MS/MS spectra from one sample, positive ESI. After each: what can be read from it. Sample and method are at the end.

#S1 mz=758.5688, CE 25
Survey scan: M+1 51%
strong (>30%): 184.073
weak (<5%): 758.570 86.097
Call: Level 3: PC 34:2 | C42H80NO8P | [M+H]+. RT = 22.6 min.
Peak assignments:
- 184.073 C5H15NO4P+
- 758.570 C42H81NO8P+ precursor

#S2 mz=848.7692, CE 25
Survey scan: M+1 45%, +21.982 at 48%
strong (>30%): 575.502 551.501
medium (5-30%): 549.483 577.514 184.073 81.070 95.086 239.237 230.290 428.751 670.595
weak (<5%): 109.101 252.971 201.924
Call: Level 3: TG 50:2 | C53H98O6 | [M+NH4]+. RT = 22.6 min.
Peak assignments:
- 81.070 C6H9+
- 95.086 C7H11+
- 109.101 C8H13+
- 239.237 C16H31O+
- 575.502 C37H67O4+

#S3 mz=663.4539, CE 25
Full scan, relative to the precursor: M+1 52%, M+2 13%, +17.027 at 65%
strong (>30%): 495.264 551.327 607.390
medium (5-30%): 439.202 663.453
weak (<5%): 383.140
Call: [M+H]+ of Tris(2,4-di-tert-butylphenyl)phosphate (C42H63O4P); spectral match. c1(OP(=O)(Oc2ccc(C(C)(C)C)cc2C(C)(C)C)Oc2ccc(C(C)(C)C)cc2C(C)(C)C)ccc(C(C)(C)C)cc1C(C)(C)C. RT = 22.7 min.
Peak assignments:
- 383.140 C22H24O4P+
- 439.202 C26H32O4P+
- 495.264 C30H40O4P+ (loss of C12H24)
- 607.390 C38H56O4P+ (loss of C4H8)
- 663.453 C42H64O4P+ precursor

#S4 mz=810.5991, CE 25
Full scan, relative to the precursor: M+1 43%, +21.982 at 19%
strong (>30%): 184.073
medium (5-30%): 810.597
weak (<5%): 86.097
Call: Fragments are those of a phosphatidylcholine. Mass fits PC 38:4, C46H84NO8P, as [M+H]+. RT = 22.7 min.
Peak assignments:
- 86.097 C5H12N+
- 184.073 C5H15NO4P+
- 810.597 C46H85NO8P+ precursor

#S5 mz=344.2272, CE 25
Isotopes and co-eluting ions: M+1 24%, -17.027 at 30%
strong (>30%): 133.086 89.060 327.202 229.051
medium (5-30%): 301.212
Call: heptaethylene glycol, OCCOCCOCCOCCOCCOCCOCCO; C14H30O8, [M+NH4]+. No standard was run. (p = 0.97). RT = 22.7 min.
Structure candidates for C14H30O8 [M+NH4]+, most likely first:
- heptaethylene glycol, OCCOCCOCCOCCOCCOCCOCCO, p=97%
- something else, p=3%
Peak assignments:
- 89.060 C4H9O2+
- 133.086 C6H13O3+
- 327.202 C14H31O8+ (loss of NH3)

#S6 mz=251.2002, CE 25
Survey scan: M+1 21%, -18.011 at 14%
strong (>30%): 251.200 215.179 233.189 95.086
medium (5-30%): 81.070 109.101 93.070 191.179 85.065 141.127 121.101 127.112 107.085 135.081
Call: Composition C16H27O2+; not identified further. (p = 1.00). RT = 22.7 min.
Peak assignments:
- 81.070 C6H9+ (loss of C10H18O2)
- 85.065 C5H9O+ (loss of C11H18O)
- 93.070 C7H9+ (loss of C9H18O2)
- 95.086 C7H11+ (loss of C9H16O2)
- 107.085 C8H11+ (loss of C8H16O2)
- 109.101 C8H13+ (loss of C8H14O2)
- 121.101 C9H13+ (loss of C7H14O2)
- 127.112 C8H15O+ (loss of C8H12O)
- 135.081 C9H11O+ (loss of C7H16O)
- 141.127 C9H17O+ (loss of C7H10O)
- 191.179 C14H23+ (loss of C2H4O2)
- 215.179 C16H23+ (loss of 2 H2O)
- 233.189 C16H25O+ (loss of H2O)
- 251.200 C16H27O2+ precursor

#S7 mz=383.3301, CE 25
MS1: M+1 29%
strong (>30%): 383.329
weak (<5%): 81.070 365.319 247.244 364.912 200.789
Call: Composition C27H43O+; not identified further. Likely class: Steroids and steroid derivatives. (p = 0.99). RT = 22.7 min.
Peak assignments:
- 81.070 C6H9+
- 247.244 C18H31+ (loss of C9H12O)
- 365.319 C27H41+ (loss of H2O)
- 383.329 C27H43O+ precursor

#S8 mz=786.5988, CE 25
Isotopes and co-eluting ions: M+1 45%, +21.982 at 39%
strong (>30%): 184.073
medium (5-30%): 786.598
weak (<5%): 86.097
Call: PC 36:2, C44H84NO8P, [M+H]+; phosphatidylcholine by its class-specific fragments. RT = 22.7 min.
Peak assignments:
- 86.097 C5H12N+
- 184.073 C5H15NO4P+
- 786.598 C44H85NO8P+ precursor

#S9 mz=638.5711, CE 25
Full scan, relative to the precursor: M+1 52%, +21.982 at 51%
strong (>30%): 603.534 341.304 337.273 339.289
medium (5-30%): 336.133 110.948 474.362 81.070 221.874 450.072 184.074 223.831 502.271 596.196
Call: diacylglycerol; DG 36:2; C39H72O5; [M+NH4]+. RT = 22.7 min.
Peak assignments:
- 81.070 C6H9+
- 337.273 C21H37O3+
- 339.289 C21H39O3+
- 341.304 C21H41O3+
- 603.534 C39H71O4+ (loss of H2O + NH3)

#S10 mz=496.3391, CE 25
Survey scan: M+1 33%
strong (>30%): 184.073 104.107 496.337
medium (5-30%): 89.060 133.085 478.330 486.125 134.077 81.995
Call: lysophosphatidylcholine; LPC 16:0; C24H50NO7P; [M+H]+. RT = 22.7 min.
Peak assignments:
- 104.107 C5H14NO+
- 184.073 C5H15NO4P+
- 478.330 C24H49NO6P+ (loss of H2O)
- 496.337 C24H51NO7P+ precursor

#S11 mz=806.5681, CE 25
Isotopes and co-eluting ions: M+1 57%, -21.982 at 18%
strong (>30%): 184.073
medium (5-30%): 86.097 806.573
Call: phosphatidylcholine; PC 38:6; C46H80NO8P; [M+H]+. RT = 22.7 min.
Peak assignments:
- 86.097 C5H12N+
- 184.073 C5H15NO4P+
- 806.573 C46H81NO8P+ precursor

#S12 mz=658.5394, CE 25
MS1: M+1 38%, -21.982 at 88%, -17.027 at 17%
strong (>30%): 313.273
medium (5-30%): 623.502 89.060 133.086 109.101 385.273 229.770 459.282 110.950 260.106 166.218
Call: diacylglycerol; DG 16:0_22:6; C41H68O5; [M+NH4]+. RT = 22.7 min.
Peak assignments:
- 109.101 C8H13+
- 313.273 C19H37O3+
- 385.273 C25H37O3+
- 623.502 C41H67O4+ (loss of H2O + NH3)

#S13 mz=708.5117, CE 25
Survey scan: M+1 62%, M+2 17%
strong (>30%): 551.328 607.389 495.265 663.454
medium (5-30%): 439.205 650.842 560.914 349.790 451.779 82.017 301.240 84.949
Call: Not annotated. RT = 22.7 min

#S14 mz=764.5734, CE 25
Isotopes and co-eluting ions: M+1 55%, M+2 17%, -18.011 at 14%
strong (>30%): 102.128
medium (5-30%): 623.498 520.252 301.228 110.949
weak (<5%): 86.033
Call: No annotation. RT = 22.7 min

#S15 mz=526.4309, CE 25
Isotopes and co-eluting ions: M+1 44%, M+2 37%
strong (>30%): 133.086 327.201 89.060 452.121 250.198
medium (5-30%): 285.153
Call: Ion C27H60NO8+, likely [M+NH4]+ of C27H56O8; structure open. (p = 0.95). RT = 22.7 min.
Structure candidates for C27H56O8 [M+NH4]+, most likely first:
- CCCCCCCCCCCCCOCCOCCOCCOCCOCCOCCOCCO, p=30%
- CC(C)CCCCCCCCCCOCCOCCOCCOCCOCCOCCOCCO, p=7%
- CCCCCCCCCCCC(C)OCCOCCOCCOCCOCCOCCOCCO (in silico), p=4%
- something else, p=59%
Peak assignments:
- 327.201 C14H31O8+ (loss of C13H29N)

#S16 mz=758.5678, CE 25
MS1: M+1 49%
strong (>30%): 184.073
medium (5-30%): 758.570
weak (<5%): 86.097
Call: Fragments are those of a phosphatidylcholine. Mass fits PC 34:2, C42H80NO8P, as [M+H]+. Sum composition; the individual chains are not resolved. RT = 22.8 min.
Peak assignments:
- 184.073 C5H15NO4P+
- 758.570 C42H81NO8P+ precursor

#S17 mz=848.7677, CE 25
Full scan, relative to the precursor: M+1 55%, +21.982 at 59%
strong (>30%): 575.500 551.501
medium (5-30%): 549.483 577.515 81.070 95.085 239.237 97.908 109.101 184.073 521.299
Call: triacylglycerol; TG 50:2; C53H98O6; [M+NH4]+. RT = 22.8 min.
Peak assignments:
- 81.070 C6H9+
- 95.085 C7H11+
- 109.101 C8H13+
- 239.237 C16H31O+

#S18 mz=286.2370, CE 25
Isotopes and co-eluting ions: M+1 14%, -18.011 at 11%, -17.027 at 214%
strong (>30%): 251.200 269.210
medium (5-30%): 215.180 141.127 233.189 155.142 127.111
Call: Ion C16H32NO3+, likely [M+NH4]+ of C16H28O3; structure open. (p = 0.84). RT = 22.8 min.
Peak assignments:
- 127.111 C8H15O+ (loss of C8H17NO2)
- 141.127 C9H17O+ (loss of C7H15NO2)
- 155.142 C10H19O+ (loss of C6H13NO2)
- 215.180 C16H23+ (loss of H9NO3)
- 251.200 C16H27O2+ (loss of H2O + NH3)
- 269.210 C16H29O3+ (loss of NH3)

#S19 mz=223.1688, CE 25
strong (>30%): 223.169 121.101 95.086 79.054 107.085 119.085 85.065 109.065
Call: Composition C14H23O2+; not identified further. (p = 1.00). RT = 22.8 min.
Peak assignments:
- 79.054 C6H7+ (loss of C8H16O2)
- 85.065 C5H9O+ (loss of C9H14O)
- 95.086 C7H11+ (loss of C7H12O2)
- 107.085 C8H11+ (loss of C6H12O2)
- 109.065 C7H9O+ (loss of C7H14O)
- 119.085 C9H11+ (loss of C5H12O2)
- 121.101 C9H13+ (loss of C5H10O2)
- 223.169 C14H23O2+ precursor

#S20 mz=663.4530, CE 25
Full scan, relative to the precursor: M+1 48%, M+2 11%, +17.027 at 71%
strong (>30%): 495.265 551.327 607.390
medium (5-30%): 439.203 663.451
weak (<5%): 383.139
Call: [M+H]+ of Tris(2,4-di-tert-butylphenyl)phosphate (C42H63O4P); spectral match. CC(C)(C)c1ccc(OP(=O)(Oc2ccc(C(C)(C)C)cc2C(C)(C)C)Oc2ccc(C(C)(C)C)cc2C(C)(C)C)c(C(C)(C)C)c1. Class: Organic phosphoric acids and derivatives. RT = 22.8 min.
Peak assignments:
- 439.203 C26H32O4P+
- 495.265 C30H40O4P+ (loss of C12H24)
- 551.327 C34H48O4P+ (loss of C8H16)
- 607.390 C38H56O4P+ (loss of C4H8)
- 663.451 C42H64O4P+ precursor

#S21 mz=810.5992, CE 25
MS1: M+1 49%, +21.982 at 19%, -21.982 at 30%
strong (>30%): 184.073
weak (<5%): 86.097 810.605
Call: Level 3: PC 38:4 | C46H84NO8P | [M+H]+. RT = 22.8 min.
Peak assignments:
- 86.097 C5H12N+
- 184.073 C5H15NO4P+
- 810.605 C46H85NO8P+ precursor

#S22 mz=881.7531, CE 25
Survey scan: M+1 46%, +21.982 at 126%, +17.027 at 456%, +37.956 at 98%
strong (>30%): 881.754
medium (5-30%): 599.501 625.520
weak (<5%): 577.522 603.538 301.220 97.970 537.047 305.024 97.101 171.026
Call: Ion C55H102NaO6+, likely [M+Na]+ of C55H102O6; structure open. (p = 0.92). RT = 22.8 min.
Peak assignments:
- 97.101 C7H13+
- 171.026 C5H8NaO5+
- 577.522 C37H69O4+
- 599.501 C37H68NaO4+
- 603.538 C39H71O4+
- 625.520 C39H70NaO4+
- 881.754 C55H102NaO6+ precursor

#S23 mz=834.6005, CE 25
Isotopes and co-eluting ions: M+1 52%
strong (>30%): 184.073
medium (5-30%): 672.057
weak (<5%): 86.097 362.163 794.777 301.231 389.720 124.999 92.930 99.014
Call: [M+H]+ of PC 40:6, C48H84NO8P (rule-based lipid annotation). RT = 22.8 min.
Peak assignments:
- 86.097 C5H12N+
- 184.073 C5H15NO4P+

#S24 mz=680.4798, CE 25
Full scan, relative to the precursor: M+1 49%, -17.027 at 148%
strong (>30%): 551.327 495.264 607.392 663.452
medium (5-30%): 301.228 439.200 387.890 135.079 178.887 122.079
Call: Composition C42H67NO4P+; not identified further. Another ion of the same compound would help confirm this. (p = 0.97). RT = 22.8 min.
Peak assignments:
- 551.327 C34H48O4P+ (loss of C8H19N)
- 607.392 C38H56O4P+ (loss of C4H11N)
- 663.452 C42H64O4P+ (loss of NH3)

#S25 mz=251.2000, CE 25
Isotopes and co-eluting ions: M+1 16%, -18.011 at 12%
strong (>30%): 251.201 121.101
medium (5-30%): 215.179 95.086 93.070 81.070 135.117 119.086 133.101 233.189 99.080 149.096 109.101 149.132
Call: Composition C16H27O2+; not identified further. (p = 1.00). RT = 22.8 min.
Peak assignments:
- 81.070 C6H9+ (loss of C10H18O2)
- 93.070 C7H9+ (loss of C9H18O2)
- 95.086 C7H11+ (loss of C9H16O2)
- 99.080 C6H11O+ (loss of C10H16O)
- 109.101 C8H13+ (loss of C8H14O2)
- 119.086 C9H11+ (loss of C7H16O2)
- 121.101 C9H13+ (loss of C7H14O2)
- 133.101 C10H13+ (loss of C6H14O2)
- 135.117 C10H15+ (loss of C6H12O2)
- 149.096 C10H13O+ (loss of C6H14O)
- 149.132 C11H17+ (loss of C5H10O2)
- 215.179 C16H23+ (loss of 2 H2O)
- 251.201 C16H27O2+ precursor

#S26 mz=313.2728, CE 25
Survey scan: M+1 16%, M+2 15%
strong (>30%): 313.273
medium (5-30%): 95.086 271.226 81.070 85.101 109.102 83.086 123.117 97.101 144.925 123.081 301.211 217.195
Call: Composition C19H37O3+; not identified further. Likely class: Glycerolipids. May be an in-source fragment. (p = 1.00). RT = 22.8 min.
Peak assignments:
- 81.070 C6H9+
- 83.086 C6H11+
- 85.101 C6H13+
- 95.086 C7H11+
- 97.101 C7H13+
- 109.102 C8H13+
- 123.081 C8H11O+ (loss of C11H26O2)
- 123.117 C9H15+ (loss of C10H22O3)
- 217.195 C16H25+ (loss of C3H12O3)
- 271.226 C16H31O3+ (loss of C3H6)
- 313.273 C19H37O3+ precursor

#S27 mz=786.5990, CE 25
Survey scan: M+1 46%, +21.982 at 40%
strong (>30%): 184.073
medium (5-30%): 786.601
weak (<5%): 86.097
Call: Fragments are those of a phosphatidylcholine. Mass fits PC 36:2, C44H84NO8P, as [M+H]+. RT = 22.8 min.
Peak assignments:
- 86.097 C5H12N+
- 184.073 C5H15NO4P+
- 786.601 C44H85NO8P+ precursor

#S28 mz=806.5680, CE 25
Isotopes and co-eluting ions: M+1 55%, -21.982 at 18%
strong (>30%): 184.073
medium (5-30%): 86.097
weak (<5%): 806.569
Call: [M+H]+ of PC 38:6, C46H80NO8P. (p = 0.96). RT = 22.8 min.
Peak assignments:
- 86.097 C5H12N+
- 184.073 C5H15NO4P+
- 806.569 C46H81NO8P+ precursor

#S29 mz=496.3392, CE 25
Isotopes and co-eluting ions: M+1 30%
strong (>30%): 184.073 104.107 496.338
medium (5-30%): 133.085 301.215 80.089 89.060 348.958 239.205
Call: Lipid: LPC 16:0 (C24H50NO7P, [M+H]+). RT = 22.9 min.
Peak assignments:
- 104.107 C5H14NO+
- 184.073 C5H15NO4P+
- 496.338 C24H51NO7P+ precursor

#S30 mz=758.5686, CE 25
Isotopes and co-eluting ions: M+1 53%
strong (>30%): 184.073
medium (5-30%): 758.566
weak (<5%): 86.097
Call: [M+H]+ of PC 34:2, C42H80NO8P (rule-based lipid annotation). RT = 22.9 min.
Peak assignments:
- 184.073 C5H15NO4P+
- 758.566 C42H81NO8P+ precursor

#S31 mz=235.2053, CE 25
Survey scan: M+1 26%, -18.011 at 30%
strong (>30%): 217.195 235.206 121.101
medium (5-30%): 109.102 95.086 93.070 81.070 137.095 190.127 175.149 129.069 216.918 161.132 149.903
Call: Composition C16H27O+; not identified further. (p = 0.97). RT = 22.9 min.
Peak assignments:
- 81.070 C6H9+ (loss of C10H18O)
- 93.070 C7H9+ (loss of C9H18O)
- 95.086 C7H11+ (loss of C9H16O)
- 109.102 C8H13+ (loss of C8H14O)
- 121.101 C9H13+ (loss of C7H14O)
- 161.132 C12H17+ (loss of C4H10O)
- 175.149 C13H19+ (loss of C3H8O)
- 217.195 C16H25+ (loss of H2O)
- 235.206 C16H27O+ precursor

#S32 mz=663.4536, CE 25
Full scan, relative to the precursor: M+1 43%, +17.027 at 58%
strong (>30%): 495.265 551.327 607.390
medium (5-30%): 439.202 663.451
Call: Putatively Tris(2,4-di-tert-butylphenyl)phosphate (C42H63O4P, [M+H]+): CC(C)(C)c1ccc(OP(=O)(Oc2ccc(C(C)(C)C)cc2C(C)(C)C)Oc2ccc(C(C)(C)C)cc2C(C)(C)C)c(C(C)(C)C)c1. (Organic acids and derivatives > Organic phosphoric acids and derivatives). RT = 22.9 min.
Peak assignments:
- 439.202 C26H32O4P+
- 495.265 C30H40O4P+ (loss of C12H24)
- 551.327 C34H48O4P+ (loss of C8H16)
- 607.390 C38H56O4P+ (loss of C4H8)
- 663.451 C42H64O4P+ precursor

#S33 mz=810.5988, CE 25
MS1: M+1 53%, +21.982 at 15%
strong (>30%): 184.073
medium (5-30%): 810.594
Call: [M+H]+ of PC 38:4, C46H84NO8P (rule-based lipid annotation). RT = 22.9 min.
Peak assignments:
- 184.073 C5H15NO4P+
- 810.594 C46H85NO8P+ precursor

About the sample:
Organism or sample type: Mus musculus
MS platform: Thermo Q Exactive Plus Orbitrap
Genotype: wild type
Method: positive mode, reversed phase C18
Material: liver
Treatment: 24 h fasting, no NAC
Sample: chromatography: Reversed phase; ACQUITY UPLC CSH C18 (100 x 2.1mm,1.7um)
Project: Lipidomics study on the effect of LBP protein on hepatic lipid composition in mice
